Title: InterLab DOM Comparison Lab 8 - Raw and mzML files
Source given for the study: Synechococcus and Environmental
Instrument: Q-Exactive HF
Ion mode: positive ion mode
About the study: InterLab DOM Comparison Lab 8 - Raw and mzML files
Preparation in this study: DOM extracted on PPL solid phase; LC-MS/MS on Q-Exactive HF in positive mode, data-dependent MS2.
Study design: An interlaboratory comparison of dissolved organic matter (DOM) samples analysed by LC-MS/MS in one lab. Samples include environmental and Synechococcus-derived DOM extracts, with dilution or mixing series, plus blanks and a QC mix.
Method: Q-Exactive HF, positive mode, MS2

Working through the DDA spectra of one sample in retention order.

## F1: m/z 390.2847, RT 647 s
55.0551 = 5 "C4H7+" | 69.0706 = 8 "C5H9+" | 83.0861 = 17 "C6H11+" | 93.0704 = 3 | 95.0860 = 6 "C7H11+" | 97.0652 = 4 | 109.1015 = 4 | 111.0807 = 16 "C7H11O+" | 127.1119 = 3 | 135.1170 = 13 "C10H15+" | 137.0962 = 5 "C9H13O+" | 139.0752 = 10 "C8H11O2+" | 143.1066 = 4 "C8H15O2+" | 153.1273 = 40 "C10H17O+" | 157.0860 = 7 "C8H13O3+" | 165.0909 = 8 "C10H13O2+" | 185.1537 = 25 "C11H21O2+" | 189.1120 = 100 "C9H17O4+" | 301.6974 = 3 | 349.2353 = 5 | 372.2903 = 4 | 373.2609 = 3
ID: Composition C20H40NO6+; not identified further. Likely class: Fatty Acyls. Confidence 1.00.

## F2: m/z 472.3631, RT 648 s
67.0548 = 9 "C5H7+" | 71.0862 = 6 "C5H11+" | 81.0704 = 13 "C6H9+" | 95.0860 = 18 "C7H11+" | 99.0809 = 12 "C6H11O+" | 100.1125 = 5 | 107.0859 = 6 "C8H11+" | 109.1015 = 63 "C8H13+" | 121.1013 = 7 "C9H13+" | 123.1169 = 7 "C9H15+" | 125.0965 = 14 "C8H13O+" | 127.1121 = 21 "C8H15O+" | 135.1167 = 7 "C10H15+" | 141.0909 = 25 "C8H13O2+" | 155.1067 = 5 "C9H15O2+" | 205.1954 = 6 "C15H25+" | 223.2054 = 6 "C15H27O+" | 233.1899 = 10 "C16H25O+" | 251.2004 = 98 "C16H27O2+" | 269.2111 = 5 "C16H29O3+" | 283.2265 = 100 "C17H31O3+" | 301.6907 = 17
ID: Ion C26H50NO6+, likely [M+NH4]+ of C26H46O6; structure open. Confidence 0.96.

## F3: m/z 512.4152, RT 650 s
57.0706 = 23 "C4H9+" | 71.0862 = 25 "C5H11+" | 73.0654 = 5 "C4H9O+" | 83.0860 = 4 "C6H11+" | 85.1017 = 14 "C6H13+" | 87.0445 = 4 | 89.0602 = 100 "C4H9O2+" | 97.1015 = 6 "C7H13+" | 105.0701 = 3 | 117.0912 = 4 | 125.0960 = 3 | 130.0863 = 11 | 133.0860 = 61 "C6H13O3+" | 177.1121 = 19 "C8H17O4+" | 256.2632 = 8 "C16H34NO+" | 257.2474 = 10 "C16H33O2+" | 283.1749 = 4 | 283.2634 = 6 | 301.2731 = 6 | 327.2010 = 24 "C14H31O8+" | 495.3891 = 34 "C26H55O8+ (loss of NH3)" | 512.4153 = 7 "C26H58NO8+ (precursor)"
ID: Composition C26H58NO8+; not identified further. Confidence 0.99.

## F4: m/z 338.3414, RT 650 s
57.0706 = 36 "C4H9+" | 60.0451 = 18 "C2H6NO+" | 67.0550 = 11 "C5H7+" | 69.0706 = 20 "C5H9+" | 81.0705 = 22 "C6H9+" | 83.0861 = 23 "C6H11+" | 85.0654 = 41 "C5H9O+" | 95.0860 = 31 "C7H11+" | 97.1016 = 26 "C7H13+" | 109.1015 = 17 "C8H13+" | 111.1171 = 10 "C8H15+" | 113.0964 = 56 "C7H13O+" | 123.1170 = 15 "C9H15+" | 135.1169 = 10 "C10H15+" | 196.2060 = 100 "C13H26N+" | 214.8632 = 19 | 238.2164 = 36 "C15H28NO+" | 261.2574 = 10 "C19H33+ (loss of C3H11NO)" | 279.2681 = 25 "C19H35O+ (loss of C3H9N)" | 303.3045 = 11 "C22H39+ (loss of H2O + NH3)" | 321.3152 = 14 "C22H41O+ (loss of NH3)" | 338.3413 = 64 "C22H44NO+ (precursor)"
ID: Ion C22H44NO+, likely [M+H]+ of C22H43NO; structure open. Confidence 0.78.

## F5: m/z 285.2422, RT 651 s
57.0707 = 9 "C4H9+" | 69.0706 = 21 "C5H9+" | 71.0498 = 8 "C4H7O+" | 81.0705 = 20 "C6H9+" | 83.0861 = 17 "C6H11+" | 85.1017 = 19 "C6H13+" | 95.0860 = 24 "C7H11+" | 97.1016 = 26 "C7H13+" | 99.0808 = 9 "C6H11O+" | 109.1015 = 18 "C8H13+" | 111.1172 = 17 "C8H15+" | 113.0964 = 28 "C7H13O+" | 121.1014 = 9 "C9H13+" | 123.1170 = 12 "C9H15+" | 135.1171 = 8 "C10H15+" | 147.1169 = 8 "C11H15+" | 207.2108 = 9 "C15H27+ (loss of C2H6O3)" | 217.1949 = 24 "C16H25+ (loss of CH8O3)" | 225.2212 = 13 "C15H29O+ (loss of C2H4O2)" | 235.2053 = 16 "C16H27O+ (loss of CH6O2)" | 253.2162 = 10 "C16H29O2+ (loss of CH4O)" | 271.2266 = 100 "C16H31O3+ (loss of CH2)"
ID: Ion C17H33O3+, likely [M+H]+ of C17H32O3; structure open. Confidence 0.91.
Possible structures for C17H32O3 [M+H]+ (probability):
  methyl 12-oxohexadecanoate, CCCCC(=O)CCCCCCCCCCC(=O)OC (9%)
  methyl 11-oxohexadecanoate, CCCCCC(=O)CCCCCCCCCC(=O)OC (3%)
  other (88%)

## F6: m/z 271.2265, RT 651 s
57.0706 = 17 "C4H9+" | 69.0705 = 27 "C5H9+" | 81.0705 = 27 "C6H9+" | 83.0861 = 34 "C6H11+" | 85.1017 = 23 "C6H13+" | 95.0860 = 40 "C7H11+" | 97.1016 = 34 "C7H13+" | 107.0860 = 11 | 109.1015 = 28 "C8H13+" | 111.1171 = 22 "C8H15+" | 113.0964 = 30 "C7H13O+" | 121.1012 = 12 | 123.1171 = 16 "C9H15+" | 133.1012 = 12 "C10H13+" | 135.1169 = 11 | 207.2107 = 11 | 217.1953 = 30 "C16H25+ (loss of 3 H2O)" | 220.9393 = 14 | 225.2206 = 13 | 235.2057 = 20 "C16H27O+ (loss of 2 H2O)" | 253.2162 = 11 | 271.2268 = 100 "C16H31O3+ (precursor)"
ID: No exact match. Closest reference: 9,10-Dihydroxystearic acid, CCCCCCCCC(O)C(O)CCCCCCCC(=O)O ([M+H-H2O]+ 299.2581), shifted by -28.0313 (-C2H4). That gives C16H31O3+. Treat the relationship as a lead only. Co-elutes with F5, which gives this ion as a fragment: possibly formed in the source.

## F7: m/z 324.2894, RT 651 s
55.0186 = 12 "C3H3O+" | 57.0706 = 23 "C4H9+" | 67.0549 = 11 "C5H7+" | 69.0706 = 17 "C5H9+" | 81.0705 = 22 "C6H9+" | 83.0861 = 17 "C6H11+" | 85.0654 = 33 "C5H9O+" | 86.0970 = 22 "C5H12N+" | 95.0860 = 34 "C7H11+" | 97.1016 = 15 "C7H13+" | 109.1015 = 18 "C8H13+" | 111.0808 = 57 "C7H11O+" | 113.0964 = 42 "C7H13O+" | 114.0916 = 11 "C6H12NO+" | 121.1015 = 9 "C9H13+" | 123.1170 = 10 "C9H15+" | 139.1117 = 8 "C9H15O+" | 196.2060 = 15 "C13H26N+" | 261.2576 = 17 "C19H33+ (loss of CH5NO2)" | 270.2216 = 16 | 279.2681 = 100 "C19H35O+ (loss of CH3NO)" | 324.2876 = 11 "C20H38NO2+ (precursor)"
ID: Composition C20H38NO2+; not identified further. Confidence 0.97.

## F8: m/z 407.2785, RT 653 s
57.0706 = 9 "C4H9+" | 69.0705 = 19 "C5H9+" | 71.0862 = 14 "C5H11+" | 89.0602 = 3 | 105.0702 = 2 | 111.1171 = 10 "C8H15+" | 129.1274 = 6 "C8H17O+" | 133.0858 = 2 | 149.0233 = 100 "C8H5O3+" | 167.0338 = 13 "C8H7O4+" | 190.0497 = 4 | 220.9413 = 2 | 407.2760 = 3 "C24H39O5+ (precursor)"
ID: Ion C24H39O5+, likely [M+H]+ of C24H38O5; structure open. Likely class: Benzene and substituted derivatives. Confidence 0.97.

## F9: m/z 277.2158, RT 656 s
67.0549 = 9 "C5H7+" | 69.0705 = 8 "C5H9+" | 79.0548 = 10 "C6H7+" | 81.0704 = 13 "C6H9+" | 83.0861 = 6 "C6H11+" | 93.0703 = 20 "C7H9+" | 95.0496 = 6 "C6H7O+" | 95.0860 = 7 "C7H11+" | 105.0703 = 6 "C8H9+" | 107.0859 = 15 "C8H11+" | 109.1015 = 6 "C8H13+" | 121.1014 = 8 "C9H13+" | 133.1012 = 6 "C10H13+" | 135.1168 = 11 "C10H15+" | 147.1168 = 8 "C11H15+" | 149.1325 = 9 "C11H17+" | 151.1117 = 10 "C10H15O+" | 161.1324 = 9 "C12H17+" | 163.1481 = 6 "C12H19+" | 241.1951 = 5 "C18H25+ (loss of 2 H2O)" | 259.2055 = 6 "C18H27O+ (loss of H2O)" | 277.2160 = 100 "C18H29O2+ (precursor)"
ID: Composition C18H29O2+; not identified further. Confidence 1.00.

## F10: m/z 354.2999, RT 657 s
69.0704 = 8 "C5H9+" | 81.0703 = 8 "C6H9+" | 86.0605 = 22 "C4H8NO+" | 93.0701 = 10 "C7H9+" | 103.0756 = 11 "C5H11O2+" | 107.0859 = 9 "C8H11+" | 109.1013 = 9 "C8H13+" | 125.0961 = 8 "C8H13O+" | 128.0706 = 10 "C6H10NO2+" | 135.1171 = 7 "C10H15+" | 147.1169 = 10 "C11H15+" | 149.1322 = 9 "C11H17+" | 151.1115 = 12 "C10H15O+" | 161.1323 = 11 "C12H17+" | 203.1277 = 20 | 210.2211 = 7 "C14H28N+" | 241.1947 = 9 "C18H25+" | 272.2002 = 14 | 277.2161 = 100 "C18H29O2+ (loss of C3H11NO)" | 301.6954 = 23 | 308.2947 = 11 "C20H38NO+ (loss of CH2O2)" | 309.2422 = 56 "C19H33O3+ (loss of C2H7N)"
ID: Ion C21H40NO3+, likely [M+H]+ of C21H39NO3; structure open. Confidence 0.83.

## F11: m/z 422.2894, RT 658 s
57.0706 = 7 "C4H9+" | 67.0549 = 2 | 69.0705 = 3 | 71.0497 = 2 | 71.0862 = 12 "C5H11+" | 81.0705 = 1 | 83.0861 = 4 | 89.0602 = 2 | 109.1015 = 39 "C8H13+" | 127.1119 = 100 "C8H15O+" | 149.0234 = 42 "C8H5O3+" | 167.0338 = 1 | 190.0500 = 2 | 301.6861 = 4 | 301.7069 = 2
ID: Composition C24H40NO5+; not identified further. Confidence 0.94.
Possible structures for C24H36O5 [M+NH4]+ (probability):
  CCCCC(CC)COC(=O)c1ccccc1C(=O)OCC(CC)CCC(C)=O (in silico) (11%)
  other (89%)

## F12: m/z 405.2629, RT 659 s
57.0707 = 13 "C4H9+" | 67.9669 = 4 | 69.0706 = 8 "C5H9+" | 71.0499 = 6 "C4H7O+" | 71.0862 = 18 "C5H11+" | 83.0861 = 7 "C6H11+" | 88.0170 = 3 | 95.0859 = 7 "C7H11+" | 107.0859 = 5 "C8H11+" | 109.1015 = 46 "C8H13+" | 119.8406 = 4 | 127.1118 = 100 "C8H15O+" | 149.0235 = 46 "C8H5O3+" | 163.8287 = 4 | 182.0254 = 4 | 279.1373 = 4 | 301.6902 = 25 | 303.1745 = 4 "C22H23O+" | 321.6522 = 4 | 325.3340 = 4 | 332.9540 = 4 | 387.2669 = 7
ID: Ion C24H37O5+, likely [M+H]+ of C24H36O5; structure open. Likely class: Benzene and substituted derivatives. Confidence 0.93.

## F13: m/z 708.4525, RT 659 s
57.0705 = 4 "C4H9+" | 71.0861 = 3 | 81.0705 = 3 | 83.0860 = 3 | 93.0703 = 4 | 95.0859 = 4 "C7H11+" | 121.0649 = 3 | 139.0753 = 16 "C8H11O2+" | 153.0909 = 4 | 167.0702 = 20 "C9H11O3+" | 199.0965 = 4 "C10H15O4+" | 241.1070 = 4 "C12H17O5+" | 273.1333 = 10 "C13H21O6+" | 301.6996 = 5 | 313.2733 = 100 "C19H37O3+" | 439.2037 = 5 | 495.2655 = 13 | 497.3472 = 7 "C28H49O7+" | 511.3623 = 25 | 551.3290 = 8 | 607.3910 = 6 | 663.4534 = 6
ID: Ion C35H66NO13+, likely [M+NH4]+ of C35H62O13; structure open. Confidence 0.96.

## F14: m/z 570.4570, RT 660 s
57.0706 = 3 | 71.0862 = 2 | 85.1017 = 2 | 87.0446 = 5 "C4H7O2+" | 89.0602 = 100 "C4H9O2+" | 107.0706 = 3 | 109.1016 = 3 | 127.1119 = 2 | 130.0863 = 7 | 131.0703 = 2 | 133.0860 = 79 "C6H13O3+" | 177.1120 = 29 "C8H17O4+" | 209.1539 = 3 | 221.1383 = 4 "C10H21O5+" | 239.1492 = 3 | 283.1751 = 5 "C12H27O7+" | 301.6938 = 4 | 309.2427 = 2 | 327.2006 = 4 | 371.2035 = 1 | 371.2273 = 63 "C16H35O9+" | 570.4554 = 7 "C29H64NO9+ (precursor)"
ID: Ion C29H64NO9+, likely [M+NH4]+ of C29H60O9; structure open. Likely class: Organooxygen compounds. Confidence 0.95.
Possible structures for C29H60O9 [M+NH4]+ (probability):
  CCCCCCCCCCCC(C)OCCOCCOCCOCCOCCOCCOCCOCCO (26%)
  CCCCCCCCCCCCCOCCOCCOCCOCCOCCOCCOCCOCCO (14%)
  CCCCCCCCCCC(CC)OCCOCCOCCOCCOCCOCCOCCOCCO (in silico) (4%)
  CCCCCCC(CCCCCC)OCCOCCOCCOCCOCCOCCOCCOCCO (in silico) (3%)
  other (53%)

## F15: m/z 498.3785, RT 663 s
55.0551 = 4 "C4H7+" | 67.0548 = 6 "C5H7+" | 81.0704 = 8 "C6H9+" | 83.0861 = 9 "C6H11+" | 95.0859 = 6 "C7H11+" | 97.1016 = 18 "C7H13+" | 107.0859 = 18 "C8H11+" | 109.1017 = 5 "C8H13+" | 124.1121 = 6 "C8H14N+" | 125.0962 = 23 "C8H13O+" | 135.0806 = 13 "C9H11O+" | 142.1227 = 10 "C8H16NO+" | 152.1071 = 4 "C9H14NO+" | 153.0910 = 16 "C9H13O2+" | 170.1175 = 100 "C9H16NO2+" | 188.1284 = 5 "C9H18NO3+" | 189.1124 = 6 "C9H17O4+" | 220.9557 = 5 | 227.1279 = 4 "C12H19O4+" | 244.1542 = 9 "C12H22NO4+" | 311.2577 = 21 "C19H35O3+" | 480.3683 = 62 "C28H50NO5+ (loss of H2O)"
ID: Ion C28H52NO6+, likely [M+H]+ of C28H51NO6; structure open. Likely class: Glycerolipids. Confidence 0.99.
Possible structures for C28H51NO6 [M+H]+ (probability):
  CCCCCCC=CCCCCCCCC(=O)OC(CO)COC(=O)CCCCCCCC(N)=O (in silico) (9%)
  CCCCCCC=CCCCCCCCC(=O)OCC(O)COC(=O)CCCCCCCC(N)=O (in silico) (4%)
  other (87%)

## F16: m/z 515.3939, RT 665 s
55.0551 = 4 "C4H7+" | 57.0706 = 17 "C4H9+" | 67.0548 = 8 "C5H7+" | 69.0706 = 5 "C5H9+" | 71.0862 = 13 "C5H11+" | 81.0705 = 10 "C6H9+" | 83.0861 = 10 "C6H11+" | 85.1017 = 8 "C6H13+" | 95.0860 = 13 "C7H11+" | 97.1016 = 25 "C7H13+" | 107.0857 = 9 "C8H11+" | 109.1016 = 7 "C8H13+" | 125.0962 = 35 "C8H13O+" | 135.0806 = 6 "C9H11O+" | 153.0912 = 8 "C9H13O2+" | 189.1121 = 12 "C9H17O4+" | 203.1278 = 21 "C10H19O4+" | 220.9517 = 11 | 227.1273 = 8 "C12H19O4+" | 259.1539 = 37 "C13H23O5+" | 313.2733 = 100 "C19H37O3+" | 497.3832 = 45 "C29H53O6+ (loss of H2O)"
ID: Ion C29H55O7+, likely [M+H]+ of C29H54O7; structure open. Likely class: Glycerolipids. Confidence 0.99.
Possible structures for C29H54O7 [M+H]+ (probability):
  CCCCCCCCCCCCCCCC(=O)OCC(CO)OC(=O)CCCCCCCC(=O)OC (in silico) (6%)
  CCCCCCCCCCCCCCCC(=O)OC(CO)COC(=O)CCCCCCCC(=O)OC (in silico) (5%)
  other (89%)

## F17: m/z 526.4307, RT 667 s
57.0707 = 6 "C4H9+" | 71.0862 = 7 "C5H11+" | 73.0654 = 2 | 74.0971 = 3 | 81.0705 = 2 | 85.1017 = 4 "C6H13+" | 87.0446 = 4 "C4H7O2+" | 88.0762 = 2 | 89.0602 = 100 | 125.0964 = 2 | 130.0864 = 8 | 133.0860 = 88 | 177.1120 = 22 | 221.1385 = 4 | 239.1486 = 5 "C10H23O6+" | 270.2788 = 4 "C17H36NO+" | 283.1753 = 3 | 283.2638 = 6 "C18H35O2+" | 301.6874 = 6 | 327.2011 = 76 "C14H31O8+" | 509.4053 = 7 "C27H57O8+ (loss of NH3)" | 526.4312 = 6 "C27H60NO8+ (precursor)"
ID: Ion C27H60NO8+, likely [M+NH4]+ of C27H56O8; structure open. Likely class: Organooxygen compounds. Confidence 0.97.
Possible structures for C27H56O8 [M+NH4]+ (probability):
  CCCCCCCCCCCCCOCCOCCOCCOCCOCCOCCOCCO (19%)
  CCCCCCCCCCCC(C)OCCOCCOCCOCCOCCOCCOCCO (in silico) (10%)
  other (71%)

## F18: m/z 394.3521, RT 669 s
57.0706 = 5 "C4H9+" | 69.0705 = 2 | 71.0861 = 7 "C5H11+" | 81.0704 = 2 | 85.1017 = 5 "C6H13+" | 89.0602 = 70 | 93.0702 = 2 | 102.8663 = 1 | 107.0706 = 7 "C4H11O3+" | 130.0864 = 4 | 133.0859 = 37 | 151.0967 = 6 "C6H15O4+" | 177.1121 = 6 | 186.1124 = 2 | 195.1226 = 100 "C8H19O5+" | 215.1277 = 10 | 215.1409 = 23 | 271.2637 = 1 | 301.6972 = 5 | 374.9053 = 2 | 377.3252 = 7 | 394.3485 = 9
ID: Ion C21H48NO5+, likely [M+NH4]+ of C21H44O5; structure open. Likely class: Organooxygen compounds. Confidence 0.95.
Possible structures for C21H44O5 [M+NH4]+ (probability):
  2-[2-[2-(2-tridecoxyethoxy)ethoxy]ethoxy]ethanol, CCCCCCCCCCCCCOCCOCCOCCOCCO (13%)
  2-[2-[2-(2-tridecan-7-yloxyethoxy)ethoxy]ethoxy]ethanol, CCCCCCC(CCCCCC)OCCOCCOCCOCCO (6%)
  CCCCCCCCCCCC(C)OCCOCCOCCOCCO (in silico) (4%)
  other (77%)

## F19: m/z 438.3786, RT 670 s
57.0706 = 3 | 67.0549 = 2 | 71.0863 = 4 | 85.1017 = 3 | 89.0602 = 87 | 107.0705 = 2 | 107.0862 = 2 | 109.1016 = 2 | 123.1168 = 2 | 130.0861 = 8 | 133.0860 = 68 | 151.0965 = 5 "C6H15O4+" | 156.8205 = 2 | 177.1120 = 12 | 195.1227 = 5 "C8H19O5+" | 239.1487 = 100 "C10H23O6+" | 252.0508 = 3 | 253.0513 = 2 | 297.3120 = 2 | 301.6965 = 10 | 382.3906 = 2 | 421.3520 = 6 "C23H49O6+ (loss of NH3)"
ID: Ion C23H52NO6+, likely [M+NH4]+ of C23H48O6; structure open. Likely class: Organooxygen compounds. Confidence 0.94.
Possible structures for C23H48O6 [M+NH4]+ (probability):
  2-[2-[2-[2-(2-tridecoxyethoxy)ethoxy]ethoxy]ethoxy]ethanol, CCCCCCCCCCCCCOCCOCCOCCOCCOCCO (22%)
  CCCCCCCCCCCC(C)OCCOCCOCCOCCOCCO (in silico) (5%)
  other (73%)

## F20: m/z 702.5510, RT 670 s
54.9425 = 3 | 57.0707 = 3 | 60.0451 = 10 "C2H6NO+" | 67.0550 = 3 | 81.0705 = 4 "C6H9+" | 83.0861 = 3 | 89.0602 = 3 | 95.0859 = 6 "C7H11+" | 97.1015 = 2 | 109.1015 = 4 | 133.0861 = 2 | 210.1487 = 6 "C12H20NO2+" | 220.9355 = 3 | 228.2321 = 20 "C14H30NO+" | 266.2841 = 19 "C18H36N+" | 284.2946 = 31 "C18H38NO+" | 302.3052 = 6 "C18H40NO2+" | 313.2728 = 3 | 476.4834 = 5 "C32H62NO+" | 494.4931 = 100 "C32H64NO2+" | 512.5036 = 43 "C32H66NO3+" | 522.4164 = 3
ID: Ion C39H76NO9+, likely [M+H]+ of C39H75NO9; structure open. Likely class: Sphingolipids. Confidence 0.85.
